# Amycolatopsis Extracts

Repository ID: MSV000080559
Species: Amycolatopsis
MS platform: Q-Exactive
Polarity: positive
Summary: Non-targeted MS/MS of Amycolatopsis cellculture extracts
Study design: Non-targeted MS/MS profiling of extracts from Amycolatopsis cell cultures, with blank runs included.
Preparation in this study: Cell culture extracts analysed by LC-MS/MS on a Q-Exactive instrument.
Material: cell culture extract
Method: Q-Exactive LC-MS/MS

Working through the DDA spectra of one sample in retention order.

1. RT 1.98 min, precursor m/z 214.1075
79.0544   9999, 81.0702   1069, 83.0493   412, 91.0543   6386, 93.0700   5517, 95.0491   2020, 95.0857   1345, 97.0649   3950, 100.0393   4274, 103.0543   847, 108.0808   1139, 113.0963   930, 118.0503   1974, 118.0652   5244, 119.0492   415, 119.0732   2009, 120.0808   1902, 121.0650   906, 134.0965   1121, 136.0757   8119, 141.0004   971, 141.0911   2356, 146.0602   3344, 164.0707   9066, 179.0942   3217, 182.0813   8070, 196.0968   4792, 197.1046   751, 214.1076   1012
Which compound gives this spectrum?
Ion formula C10H16NO4+; adduct and structure open.
Annotated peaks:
- m/z 79.0544 C6H7+
- m/z 81.0702 C6H9+
- m/z 83.0493 C5H7O+
- m/z 91.0543 C7H7+
- m/z 93.0700 C7H9+
- m/z 95.0491 C6H7O+
- m/z 95.0857 C7H11+
- m/z 97.0649 C6H9O+
- m/z 100.0393 C4H6NO2+
- m/z 103.0543 C8H7+
- m/z 108.0808 C7H10N+
- m/z 113.0963 C7H13O+
- m/z 118.0503 C4H8NO3+ loss of C6H8O
- m/z 118.0652 C8H8N+ loss of C2H8O4
- m/z 119.0492 C8H7O+ loss of C2H9NO3
- m/z 119.0732 C8H9N+•
- m/z 120.0808 C8H10N+ loss of C2H6O4
- m/z 121.0650 C8H9O+ loss of C2H7NO3
- m/z 134.0965 C9H12N+ loss of CH4O4
- m/z 136.0757 C8H10NO+ loss of C2H6O3
- m/z 141.0911 C8H13O2+ loss of C2H3NO2
- m/z 146.0602 C9H8NO+ loss of CH8O3
- m/z 164.0707 C9H10NO2+ loss of CH6O2
- m/z 179.0942 C10H13NO2+•
- m/z 182.0813 C9H12NO3+ loss of CH4O
- m/z 196.0968 C10H14NO3+ loss of H2O
- m/z 214.1076 C10H16NO4+ precursor

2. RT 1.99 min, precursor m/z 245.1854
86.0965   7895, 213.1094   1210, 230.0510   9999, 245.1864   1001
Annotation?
Unassigned.

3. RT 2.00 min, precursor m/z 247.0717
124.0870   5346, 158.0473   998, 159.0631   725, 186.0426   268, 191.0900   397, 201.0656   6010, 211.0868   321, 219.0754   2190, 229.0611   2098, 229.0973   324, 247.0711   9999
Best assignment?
C12H11N2O4+; most likely C12H10N2O4 as [M+H]+. No structure assigned.
Chance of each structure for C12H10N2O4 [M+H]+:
- 0.22 Dipyrimicin A, COc1cc(C(=O)O)nc(-c2ccccn2)c1O
- 0.05 COc1cccc2c1OCc1nc(C(=O)O)cn1-2
- 0.03 COc1ccc2c(c1)-c1n[nH]c(C(=O)O)c1CO2
- 0.03 COC1=CC(=O)c2nc(C(=O)O)cc(C)c2C1=N (in silico)
- 0.67 other
Annotated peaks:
- m/z 158.0473 C9H6N2O+•
- m/z 201.0656 C11H9N2O2+ loss of CH2O2
- m/z 219.0754 C11H11N2O3+ loss of CO
- m/z 229.0611 C12H9N2O3+ loss of H2O
- m/z 247.0711 C12H11N2O4+ precursor

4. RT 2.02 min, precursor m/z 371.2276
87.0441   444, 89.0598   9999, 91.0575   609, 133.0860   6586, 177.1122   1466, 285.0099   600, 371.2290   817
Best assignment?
[M+H]+ of C16H34O9: Octaethylene glycol, OCCOCCOCCOCCOCCOCCOCCOCCO. Class: Organooxygen compounds.
Chance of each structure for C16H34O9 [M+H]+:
- 0.92 Octaethylene glycol, OCCOCCOCCOCCOCCOCCOCCOCCO
- 0.08 other
Annotated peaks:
- m/z 87.0441 C4H7O2+
- m/z 89.0598 C4H9O2+ (*CCOCCO)
- m/z 133.0860 C6H13O3+ (*CCOCCOCCO)
- m/z 177.1122 C8H17O4+ (*CCOCCOCCOCCO)
- m/z 371.2290 C16H35O9+ precursor

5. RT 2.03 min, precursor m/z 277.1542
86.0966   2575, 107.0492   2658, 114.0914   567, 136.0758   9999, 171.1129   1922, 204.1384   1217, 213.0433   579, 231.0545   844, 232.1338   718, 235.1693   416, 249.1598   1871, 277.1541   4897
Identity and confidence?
Putatively Cyclo(Tyr-Leu) (C15H20N2O3, [M+H]+): CC(C)CC1NC(=O)C(Cc2ccc(O)cc2)NC1=O Isomers are not excluded. Compound class: Organic acids and derivatives / Carboxylic acids and derivatives.
Annotated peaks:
- m/z 86.0966 C5H12N+
- m/z 107.0492 C7H7O+
- m/z 114.0914 C6H12NO+
- m/z 136.0758 C8H10NO+
- m/z 171.1129 C8H15N2O2+
- m/z 204.1384 C13H18NO+ loss of C2H3NO2
- m/z 232.1338 C14H18NO2+ loss of CH3NO
- m/z 249.1598 C14H21N2O2+ loss of CO
- m/z 277.1541 C15H21N2O3+ precursor

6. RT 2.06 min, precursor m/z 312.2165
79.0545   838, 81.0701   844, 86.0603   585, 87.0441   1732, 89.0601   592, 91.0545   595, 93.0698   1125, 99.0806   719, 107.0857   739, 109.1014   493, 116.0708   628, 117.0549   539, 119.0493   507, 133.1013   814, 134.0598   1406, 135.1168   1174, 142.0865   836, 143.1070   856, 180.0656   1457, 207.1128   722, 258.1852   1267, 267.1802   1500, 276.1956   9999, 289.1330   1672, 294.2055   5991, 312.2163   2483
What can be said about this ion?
C17H30NO4+; most likely C17H29NO4 as [M+H]+. No structure assigned.
Annotated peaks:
- m/z 79.0545 C6H7+
- m/z 81.0701 C6H9+
- m/z 86.0603 C4H8NO+
- m/z 87.0441 C4H7O2+
- m/z 91.0545 C7H7+
- m/z 93.0698 C7H9+
- m/z 99.0806 C6H11O+
- m/z 107.0857 C8H11+
- m/z 109.1014 C8H13+
- m/z 116.0708 C5H10NO2+
- m/z 117.0549 C5H9O3+
- m/z 119.0493 C8H7O+
- m/z 133.1013 C10H13+
- m/z 134.0598 C8H8NO+
- m/z 135.1168 C10H15+
- m/z 142.0865 C7H12NO2+
- m/z 143.1070 C8H15O2+
- m/z 258.1852 C17H24NO+ loss of 3 H2O
- m/z 276.1956 C17H26NO2+ loss of 2 H2O
- m/z 294.2055 C17H28NO3+ loss of H2O
- m/z 312.2163 C17H30NO4+ precursor

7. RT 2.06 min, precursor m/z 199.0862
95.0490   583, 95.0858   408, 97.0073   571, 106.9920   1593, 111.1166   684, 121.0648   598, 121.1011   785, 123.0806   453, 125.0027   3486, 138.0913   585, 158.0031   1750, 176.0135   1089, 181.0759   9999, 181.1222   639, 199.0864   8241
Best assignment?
C12H11N2O+; most likely C12H10N2O as [M+H]+. No structure assigned.
Chance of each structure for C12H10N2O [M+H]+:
- 0.07 OCc1nccc2c1[nH]c1ccccc12
- 0.05 9H-pyrido[3,4-b]indol-3-ylmethanol, OCc1cc2c(cn1)[nH]c1ccccc12
- 0.03 4-Nitrosodiphenylamine, O=Nc1ccc(Nc2ccccc2)cc1
- 0.85 other
Annotated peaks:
- m/z 95.0490 C6H7O+
- m/z 121.0648 C8H9O+ loss of C4H2N2
- m/z 181.0759 C12H9N2+ loss of H2O
- m/z 199.0864 C12H11N2O+ precursor

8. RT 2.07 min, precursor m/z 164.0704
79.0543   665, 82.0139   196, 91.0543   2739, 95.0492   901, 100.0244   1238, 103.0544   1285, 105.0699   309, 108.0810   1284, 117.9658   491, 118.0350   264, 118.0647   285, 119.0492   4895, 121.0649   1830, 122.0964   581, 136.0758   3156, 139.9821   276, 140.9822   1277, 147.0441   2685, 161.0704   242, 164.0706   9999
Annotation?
Ion formula C9H10NO2+; adduct and structure open.
Annotated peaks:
- m/z 79.0543 C6H7+ loss of C3H3NO2
- m/z 91.0543 C7H7+ loss of C2H3NO2
- m/z 95.0492 C6H7O+ loss of C3H3NO
- m/z 103.0544 C8H7+ loss of CH3NO2
- m/z 105.0699 C8H9+ loss of CHNO2
- m/z 108.0810 C7H10N+ loss of C2O2
- m/z 118.0647 C8H8N+ loss of CH2O2
- m/z 119.0492 C8H7O+ loss of CH3NO
- m/z 121.0649 C8H9O+ loss of HNCO
- m/z 136.0758 C8H10NO+ loss of CO
- m/z 147.0441 C9H7O2+ loss of NH3
- m/z 164.0706 C9H10NO2+ precursor

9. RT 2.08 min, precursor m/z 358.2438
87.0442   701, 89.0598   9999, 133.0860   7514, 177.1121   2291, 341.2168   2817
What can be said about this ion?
C15H36NO8+; most likely C15H32O8 as [M+NH4]+. No structure assigned. Class: Organooxygen compounds.
Chance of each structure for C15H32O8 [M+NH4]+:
- 0.30 COCCOCCOCCOCCOCCOCCOCCO
- 0.19 OCCCOCCOCCOCCOCCOCCOCCO
- 0.17 CC(O)COCCOCCOCCOCCOCCOCCO
- 0.03 CC(CO)OCCOCCOCCOCCOCCOCCO (in silico)
- 0.31 other
Annotated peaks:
- m/z 87.0442 C4H7O2+
- m/z 89.0598 C4H9O2+
- m/z 133.0860 C6H13O3+
- m/z 177.1121 C8H17O4+
- m/z 341.2168 C15H33O8+ loss of NH3

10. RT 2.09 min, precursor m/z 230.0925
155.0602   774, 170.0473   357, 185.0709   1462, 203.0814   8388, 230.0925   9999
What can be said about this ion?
C12H12N3O2+; most likely C12H11N3O2 as [M+H]+. No structure assigned.
Chance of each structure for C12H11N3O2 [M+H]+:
- 0.48 Caerulomycinamide, COc1cc(C(N)=O)nc(-c2ccccn2)c1
- 0.52 other
Annotated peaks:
- m/z 155.0602 C10H7N2+ loss of C2H5NO2
- m/z 185.0709 C11H9N2O+ loss of CH3NO
- m/z 203.0814 C11H11N2O2+ loss of HCN
- m/z 230.0925 C12H12N3O2+ precursor

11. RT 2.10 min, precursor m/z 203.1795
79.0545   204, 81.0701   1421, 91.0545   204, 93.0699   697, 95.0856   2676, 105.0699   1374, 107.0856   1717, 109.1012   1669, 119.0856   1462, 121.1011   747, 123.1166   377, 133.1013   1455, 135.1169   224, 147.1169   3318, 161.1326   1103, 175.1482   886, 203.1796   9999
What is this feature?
Ion formula C15H23+; adduct and structure open.
Annotated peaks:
- m/z 79.0545 C6H7+
- m/z 81.0701 C6H9+
- m/z 91.0545 C7H7+
- m/z 93.0699 C7H9+
- m/z 95.0856 C7H11+
- m/z 105.0699 C8H9+ loss of C7H14
- m/z 107.0856 C8H11+ loss of C7H12
- m/z 109.1012 C8H13+ loss of C7H10
- m/z 119.0856 C9H11+ loss of C6H12
- m/z 121.1011 C9H13+ loss of C6H10
- m/z 123.1166 C9H15+ loss of C6H8
- m/z 133.1013 C10H13+ loss of C5H10
- m/z 135.1169 C10H15+ loss of C5H8
- m/z 147.1169 C11H15+ loss of C4H8
- m/z 161.1326 C12H17+ loss of C3H6
- m/z 175.1482 C13H19+ loss of C2H4
- m/z 203.1796 C15H23+ precursor

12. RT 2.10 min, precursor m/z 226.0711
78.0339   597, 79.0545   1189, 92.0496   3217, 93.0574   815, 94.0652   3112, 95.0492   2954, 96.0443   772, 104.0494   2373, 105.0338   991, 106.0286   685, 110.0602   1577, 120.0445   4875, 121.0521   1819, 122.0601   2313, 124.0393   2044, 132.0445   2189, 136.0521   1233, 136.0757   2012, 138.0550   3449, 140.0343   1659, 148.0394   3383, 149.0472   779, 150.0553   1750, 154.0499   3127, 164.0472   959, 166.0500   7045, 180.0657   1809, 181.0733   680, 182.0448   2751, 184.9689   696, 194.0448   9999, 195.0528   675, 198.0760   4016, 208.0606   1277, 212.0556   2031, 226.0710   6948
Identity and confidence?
Ion formula C10H12NO5+; adduct and structure open.
Annotated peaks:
- m/z 78.0339 C5H4N+
- m/z 79.0545 C6H7+
- m/z 92.0496 C6H6N+
- m/z 94.0652 C6H8N+
- m/z 95.0492 C6H7O+
- m/z 96.0443 C5H6NO+
- m/z 104.0494 C7H6N+
- m/z 105.0338 C7H5O+
- m/z 106.0286 C6H4NO+
- m/z 110.0602 C6H8NO+
- m/z 120.0445 C7H6NO+
- m/z 121.0521 C7H7NO+•
- m/z 122.0601 C7H8NO+
- m/z 124.0393 C6H6NO2+
- m/z 132.0445 C8H6NO+ loss of C2H6O4
- m/z 136.0521 C8H8O2+•
- m/z 136.0757 C8H10NO+ loss of C2H2O4
- m/z 138.0550 C7H8NO2+ loss of C3H4O3
- m/z 140.0343 C6H6NO3+ loss of C4H6O2
- m/z 148.0394 C8H6NO2+ loss of C2H6O3
- m/z 150.0553 C8H8NO2+ loss of C2H4O3
- m/z 154.0499 C7H8NO3+ loss of C3H4O2
- m/z 166.0500 C8H8NO3+ loss of C2H4O2
- m/z 180.0657 C9H10NO3+ loss of CH2O2
- m/z 182.0448 C8H8NO4+ loss of C2H4O
- m/z 194.0448 C9H8NO4+ loss of CH4O
- m/z 198.0760 C9H12NO4+ loss of CO
- m/z 208.0606 C10H10NO4+ loss of H2O
- m/z 212.0556 C9H10NO5+ loss of CH2
- m/z 226.0710 C10H12NO5+ precursor

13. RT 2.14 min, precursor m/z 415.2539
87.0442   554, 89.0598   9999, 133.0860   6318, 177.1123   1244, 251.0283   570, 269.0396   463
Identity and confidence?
[M+H]+ of C18H38O10: Nonaethylene glycol, OCCOCCOCCOCCOCCOCCOCCOCCOCCO. Class: Organooxygen compounds.
Chance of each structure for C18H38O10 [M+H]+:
- 0.92 Nonaethylene glycol, OCCOCCOCCOCCOCCOCCOCCOCCOCCO
- 0.08 other
Annotated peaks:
- m/z 87.0442 C4H7O2+
- m/z 89.0598 C4H9O2+ (*CCOCCO)
- m/z 133.0860 C6H13O3+ (*CCOCCOCCO)
- m/z 177.1123 C8H17O4+ (*CCOCCOCCOCCO)

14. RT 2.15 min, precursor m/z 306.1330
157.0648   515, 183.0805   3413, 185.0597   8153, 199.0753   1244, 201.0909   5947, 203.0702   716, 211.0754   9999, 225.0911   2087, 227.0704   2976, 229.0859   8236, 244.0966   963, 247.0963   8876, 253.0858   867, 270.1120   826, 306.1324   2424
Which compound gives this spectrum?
Ion formula C16H20NO5+; adduct and structure open.
Annotated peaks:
- m/z 157.0648 C11H9O+
- m/z 183.0805 C13H11O+
- m/z 185.0597 C12H9O2+
- m/z 199.0753 C13H11O2+
- m/z 201.0909 C13H13O2+
- m/z 203.0702 C12H11O3+
- m/z 211.0754 C14H11O2+ loss of C2H9NO3
- m/z 225.0911 C15H13O2+ loss of CH7NO3
- m/z 227.0704 C14H11O3+ loss of C2H9NO2
- m/z 229.0859 C14H13O3+ loss of C2H7NO2
- m/z 244.0966 C14H14NO3+ loss of C2H6O2
- m/z 247.0963 C14H15O4+ loss of C2H5NO
- m/z 253.0858 C16H13O3+ loss of 2 H2O + NH3
- m/z 270.1120 C16H16NO3+ loss of 2 H2O
- m/z 306.1324 C16H20NO5+ precursor

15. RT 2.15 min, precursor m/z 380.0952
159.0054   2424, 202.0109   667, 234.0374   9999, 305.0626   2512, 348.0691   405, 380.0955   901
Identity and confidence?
C15H19NNaO9+; most likely C15H19NO9 as [M+Na]+. No structure assigned. Class: Organooxygen compounds.
Annotated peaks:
- m/z 159.0054 C7H4NaO3+
- m/z 202.0109 C8H5NNaO4+
- m/z 234.0374 C9H9NNaO5+
- m/z 305.0626 C13H14NaO7+ loss of C2H5NO2
- m/z 348.0691 C14H15NNaO8+ loss of CH4O
- m/z 380.0955 C15H19NNaO9+ precursor

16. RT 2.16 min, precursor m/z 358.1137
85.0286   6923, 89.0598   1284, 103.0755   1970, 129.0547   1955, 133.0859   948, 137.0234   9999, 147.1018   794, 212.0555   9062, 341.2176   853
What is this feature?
C15H20NO9+; most likely C15H19NO9 as [M+H]+. No structure assigned.
Annotated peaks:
- m/z 85.0286 C4H5O2+
- m/z 89.0598 C4H9O2+
- m/z 103.0755 C5H11O2+
- m/z 129.0547 C6H9O3+
- m/z 133.0859 C6H13O3+
- m/z 137.0234 C7H5O3+
- m/z 147.1018 C7H15O3+
- m/z 212.0555 C9H10NO5+

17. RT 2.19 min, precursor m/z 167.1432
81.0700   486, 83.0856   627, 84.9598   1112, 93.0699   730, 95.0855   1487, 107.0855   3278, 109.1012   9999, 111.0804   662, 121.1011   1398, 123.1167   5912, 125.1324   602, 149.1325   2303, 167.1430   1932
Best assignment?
C11H19O+; most likely C11H18O as [M+H]+. No structure assigned.
Chance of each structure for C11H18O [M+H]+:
- 0.39 2,6,6-Trimethyl-1-cyclohexene-1-acetaldehyde, CC1=C(CC=O)C(C)(C)CCC1
- 0.06 3-(2,2,3-trimethylcyclopent-3-en-1-yl)propanal, CC1=CCC(CCC=O)C1(C)C
- 0.05 1-[(1R,2S)-1,2,4-trimethylcyclohex-3-en-1-yl]ethanone, CC(=O)C1(C)CCC(C)=CC1C
- 0.04 2-(3,5,5-trimethylcyclohex-2-en-1-yl)acetaldehyde, CC1=CC(CC=O)CC(C)(C)C1
- 0.04 CC(C)=CC1C(CC=O)C1(C)C
- 0.42 other
Annotated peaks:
- m/z 81.0700 C6H9+ loss of C5H10O
- m/z 83.0856 C6H11+ loss of C5H8O
- m/z 93.0699 C7H9+ loss of C4H10O
- m/z 95.0855 C7H11+ loss of C4H8O
- m/z 107.0855 C8H11+ loss of C3H8O
- m/z 109.1012 C8H13+ loss of C3H6O
- m/z 111.0804 C7H11O+ loss of C4H8
- m/z 121.1011 C9H13+ loss of C2H6O
- m/z 123.1167 C9H15+ loss of C2H4O
- m/z 125.1324 C9H17+ loss of C2H2O
- m/z 149.1325 C11H17+ loss of H2O
- m/z 167.1430 C11H19O+ precursor

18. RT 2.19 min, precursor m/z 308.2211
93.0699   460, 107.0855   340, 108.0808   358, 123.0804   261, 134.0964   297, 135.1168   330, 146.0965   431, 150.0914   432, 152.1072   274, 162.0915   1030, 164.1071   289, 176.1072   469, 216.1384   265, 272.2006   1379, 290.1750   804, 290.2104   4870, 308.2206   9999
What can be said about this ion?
Best ion formula, uncertain: C18H30NO3+.
Annotated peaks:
- m/z 93.0699 C7H9+
- m/z 107.0855 C8H11+
- m/z 108.0808 C7H10N+
- m/z 123.0804 C8H11O+
- m/z 134.0964 C9H12N+
- m/z 135.1168 C10H15+
- m/z 146.0965 C10H12N+
- m/z 150.0914 C9H12NO+
- m/z 152.1072 C9H14NO+
- m/z 162.0915 C10H12NO+
- m/z 164.1071 C10H14NO+
- m/z 176.1072 C11H14NO+
- m/z 272.2006 C18H26NO+ loss of 2 H2O
- m/z 290.2104 C18H28NO2+ loss of H2O
- m/z 308.2206 C18H30NO3+ precursor
